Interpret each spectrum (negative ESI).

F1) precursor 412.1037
strong (>30%): 412.1042 [C21H18NO8- precursor]
medium (5-30%): 123.0453 [C7H7O2-] 190.0508 [C10H8NO3-] 202.0788 218.0460 [C11H8NO4-] 245.0336 [C12H7NO5-•] 246.0413 [C12H8NO5-] 256.0257 260.0569 [C13H10NO5-] 274.0359 [C13H8NO6-] 288.0518 [C14H10NO6-] 289.0598 [C14H11NO6-•]
weak (<5%): 134.0249 [C7H4NO2-] 161.0612 [C10H9O2-] 178.0148 179.0224 [C8H5NO4-•] 188.0715 [C11H10NO2-] 202.0513 [C11H8NO3-] 205.0513 [C11H9O4-] 216.0668 [C12H10NO3-] 217.0359 [C8H9O7-] 230.0463 [C12H8NO4-] 232.0619 [C12H10NO4-] 244.0618 [C13H10NO4-] 273.0353 274.0725 [C14H12NO5-]
Annotation: Tentative composition C21H18NO8-.

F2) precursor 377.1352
strong (>30%): 243.1138 [C14H15N2O2-] 287.1402 [C16H19N2O3-] 331.1301 [C17H19N2O5-] 377.1349 [C18H21N2O7- precursor]
medium (5-30%): 199.1240 [C13H15N2-] 202.0788 225.1397 [C15H17N2-]
Annotation: The ion is C18H21N2O7-.

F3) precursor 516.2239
strong (>30%): 124.0167 [C6H4O3-•] 227.0927 [C11H15O5-] 516.2241 [C27H34NO9- precursor]
medium (5-30%): 61.9884 97.0295 [C5H5O2-] 121.0295 [C7H5O2-] 123.0089 139.0402 [C7H7O3-] 202.0788 220.0616 [C11H10NO4-] 447.1538 [C22H25NO9-•]
Annotation: Formula only (level 4): C27H35NO9, [M-H]-.

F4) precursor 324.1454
strong (>30%): 219.1394 [C14H19O2-] 263.1293 [C15H19O4-] 307.1193 [C16H19O6-]
medium (5-30%): 202.0788 220.0984 [C12H14NO3-] 324.1470 [C16H22NO6- precursor]
weak (<5%): 251.1291 [C14H19O4-]
Annotation: Tentative composition C16H22NO6-.

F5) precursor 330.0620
strong (>30%): 244.0618 [C13H10NO4-] 288.0517 [C14H10NO6-] 330.0622 [C16H12NO7- precursor]
medium (5-30%): 91.0190 109.0296 [C6H5O2-] 135.0089 136.0405 [C7H6NO2-] 202.0788 228.0433 229.0378
Annotation: C16H12NO7-; most likely C16H13NO7 as [M-H]-. No structure assigned.

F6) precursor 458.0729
strong (>30%): 61.9884 395.0770
medium (5-30%): 202.0788 323.0924 [C19H15O5-] 351.0871 [C20H15O6-]
Annotation: Formula only (level 4): ion C21H16NO11-; adduct uncertain.

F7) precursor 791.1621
strong (>30%): 257.0453 [C14H9O5-] 351.0867 [C20H15O6-] 395.0765 [C21H15O8-]
medium (5-30%): 157.0658 [C11H9O-] 173.0606 [C11H9O2-] 201.0554 [C12H9O3-] 202.0788 214.0269 217.0503 [C12H9O4-] 229.0503 [C13H9O4-] 295.0970 [C18H15O4-] 308.0686 323.0922 [C19H15O5-]
weak (<5%): 159.0449 [C10H7O2-] 185.0607 [C12H9O2-] 396.0800
Annotation: The ion is C42H31O16-.

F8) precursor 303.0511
strong (>30%): 259.0615 [C14H11O5-] 303.0514 [C15H11O7- precursor]
medium (5-30%): 215.0715 [C13H11O3-] 244.0380 [C13H8O5-•]
Annotation: C15H11O7-; most likely C15H12O7 as [M-H]-. No structure assigned.

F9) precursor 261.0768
strong (>30%): 109.0294 [C6H5O2-] 123.0451 [C7H7O2-] 137.0243 [C7H5O3-] 138.0321 [C7H6O3-•] 139.0399 [C7H7O3-] 261.0764 [C14H13O5- precursor]
medium (5-30%): 79.0551 202.0788
Annotation: Neutral formula C14H14O5 ([M-H]-); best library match violaceol-II, SMILES Cc1cc(O)c(Oc2cc(C)cc(O)c2O)c(O)c1. Compound class: Benzenoids / Benzene and substituted derivatives.

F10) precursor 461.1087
strong (>30%): 461.1090 [C22H21O11- precursor]
medium (5-30%): 121.0659 [C8H9O-] 123.0452 [C7H7O2-] 133.0659 [C9H9O-] 154.0272 [C7H6O4-•] 161.0608 [C10H9O2-] 189.0556 [C11H9O3-] 202.0788 207.0663 [C11H11O4-] 263.0561 [C13H11O6-]
Annotation: Tentative composition C22H21O11-.
Structure candidates for C22H22O11 [M-H]-, most likely first: Cimicifugic acid N, COc1ccc(C=CC(=O)OC(C(=O)O)C(O)(Cc2ccc(O)c(O)c2)C(=O)O)cc1OC (0.20); other (0.80)

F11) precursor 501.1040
strong (>30%): 501.1035 [C24H21O12- precursor]
medium (5-30%): 123.0451 [C7H7O2-] 137.0243 [C7H5O3-] 139.0400 [C7H7O3-] 153.0191 [C7H5O4-] 154.0271 [C7H6O4-•] 202.0788
Annotation: C24H21O12-; most likely C24H22O12 as [M-H]-. No structure assigned.

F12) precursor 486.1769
strong (>30%): 109.0296 [C6H5O2-] 175.0275 [C9H5NO3-•]
medium (5-30%): 176.0352 [C9H6NO3-] 197.0819 [C10H13O4-] 202.0788 241.0718 [C11H13O6-] 417.1062 [C20H19NO9-•] 486.1772 [C25H28NO9- precursor]
Annotation: C25H28NO9- fits the precursor and fragments; [M-H]- of C25H29NO9. Structure not assigned.

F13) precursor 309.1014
strong (>30%): 90.9859 [C2H3O2S-] 178.9656 [C4H3O6S-] 309.1011 [C12H21O7S- precursor]
medium (5-30%): 80.9652 [HO3S-] 202.0788
weak (<5%): 164.0177 291.0510
Annotation: C12H21O7S-; most likely C12H22O7S as [M-H]-. No structure assigned. Likely class: Fatty Acyls.
Structure candidates for C12H22O7S [M-H]-, most likely first: 4-(2-ethylhexoxy)-4-oxo-2-sulfobutanoic acid, CCCCC(CC)COC(=O)CC(C(=O)O)S(=O)(=O)O (0.16); 4-(2-ethylhexoxy)-4-oxo-3-sulfobutanoic acid, CCCCC(CC)COC(=O)C(CC(=O)O)S(=O)(=O)O (0.12); 4-octoxy-4-oxo-3-sulfobutanoic acid, CCCCCCCCOC(=O)C(CC(=O)O)S(=O)(=O)O (0.08); 4-octan-2-yloxy-4-oxo-3-sulfobutanoic acid, CCCCCCC(C)OC(=O)C(CC(=O)O)S(=O)(=O)O (0.05); other (0.59)

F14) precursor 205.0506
strong (>30%): 205.0507 [C11H9O4- precursor]
medium (5-30%): 135.0452 [C8H7O2-] 151.0401 [C8H7O3-] 159.0453 [C10H7O2-] 163.0401 [C9H7O3-] 187.0402 [C11H7O3-] 190.0272 [C10H6O4-•] 202.0788
Annotation: The ion is C11H9O4-.

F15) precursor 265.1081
strong (>30%): 221.1184 [C13H17O3-] 265.1084 [C14H17O5- precursor]
weak (<5%): 137.0973 [C9H13O-] 202.0788
Annotation: C14H17O5-; most likely C14H18O5 as [M-H]-. No structure assigned.

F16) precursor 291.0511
strong (>30%): 291.0510 [C14H11O7- precursor]
medium (5-30%): 109.0295 [C6H5O2-] 123.0451 [C7H7O2-] 124.9880 139.0036 153.0193 [C7H5O4-] 202.0788
weak (<5%): 137.0244 [C7H5O3-] 247.0610 [C13H11O5-]
Annotation: C14H11O7-; most likely C14H12O7 as [M-H]-. No structure assigned.
Structure candidates for C14H12O7 [M-H]-, most likely first: Aspergilol F, Cc1cc(O)c(O)c(Oc2cc(C(=O)O)cc(O)c2O)c1 (0.19); other (0.81)

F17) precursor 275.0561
strong (>30%): 137.0245 [C7H5O3-] 275.0561 [C14H11O6- precursor]
medium (5-30%): 123.0088 123.0452 [C7H7O2-] 151.0036 152.0114 [C7H4O4-•] 202.0788
Annotation: The ion is C14H11O6-. Likely class: Benzene and substituted derivatives.

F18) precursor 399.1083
strong (>30%): 123.0451 [C7H7O2-] 337.1082 [C20H17O5-] 399.1082 [C21H19O8- precursor]
medium (5-30%): 149.0244 [C8H5O3-] 177.0192 [C9H5O4-] 202.0788 276.0787 [C18H12O3-•] 277.0866 [C18H13O3-] 294.0891 [C18H14O4-•] 319.0980 [C20H15O4-] 355.1184 [C20H19O6-]
Annotation: C21H19O8-; most likely C21H20O8 as [M-H]-. No structure assigned.
